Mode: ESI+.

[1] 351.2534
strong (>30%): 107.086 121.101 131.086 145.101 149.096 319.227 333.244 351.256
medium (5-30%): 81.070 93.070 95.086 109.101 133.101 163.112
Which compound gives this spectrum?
Ion formula C21H35O4+; adduct and structure open. Confidence 1.00. tR 632 s.
Assigned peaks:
- m/z 81.070 C6H9+
- m/z 93.070 C7H9+
- m/z 95.086 C7H11+
- m/z 107.086 C8H11+
- m/z 109.101 C8H13+
- m/z 163.112 C11H15O+ (loss of C10H20O3)
- m/z 319.227 C20H31O3+ (loss of CH4O)
- m/z 333.244 C21H33O3+ (loss of H2O)
- m/z 351.256 C21H35O4+ precursor

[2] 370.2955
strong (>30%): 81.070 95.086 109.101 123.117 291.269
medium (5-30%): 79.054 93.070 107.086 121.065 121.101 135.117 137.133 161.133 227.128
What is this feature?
C21H40NO4+; most likely C21H36O4 as [M+NH4]+. No structure assigned. Confidence 0.86. tR 633 s.
Assigned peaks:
- m/z 79.054 C6H7+
- m/z 81.070 C6H9+
- m/z 93.070 C7H9+
- m/z 95.086 C7H11+
- m/z 107.086 C8H11+
- m/z 109.101 C8H13+
- m/z 121.065 C8H9O+
- m/z 123.117 C9H15+
- m/z 135.117 C10H15+
- m/z 137.133 C10H17+
- m/z 161.133 C12H17+
- m/z 227.128 C12H19O4+ (loss of C9H21N)
- m/z 291.269 C20H35O+ (loss of CH5NO3)

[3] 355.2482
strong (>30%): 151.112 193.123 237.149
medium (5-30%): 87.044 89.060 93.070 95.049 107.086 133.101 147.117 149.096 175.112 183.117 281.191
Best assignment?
C20H35O5+; most likely C20H34O5 as [M+H]+. No structure assigned. Confidence 0.99. tR 634 s.
Ranked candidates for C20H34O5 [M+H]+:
- CCC=CCC1C(=O)CCC1CC(=O)OCCOCCOCCCC (in silico) (0.16)
- other (0.84)
Assigned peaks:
- m/z 87.044 C4H7O2+
- m/z 93.070 C7H9+
- m/z 95.049 C6H7O+
- m/z 107.086 C8H11+
- m/z 147.117 C11H15+
- m/z 151.112 C10H15O+
- m/z 175.112 C12H15O+ (loss of C8H20O4)
- m/z 183.117 C14H15+ (loss of C6H20O5)
- m/z 193.123 C12H17O2+ (loss of C8H18O3)
- m/z 237.149 C14H21O3+ (loss of C6H14O2)

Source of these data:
Source given for the study: Ocean Environmental Samples
Mass spectrometer: Q Exactive
Method: Q Exactive
Setting: ocean, CCE P2107 cruise
Data set: 220420 CCEP2107JA EnvMetabOrbi
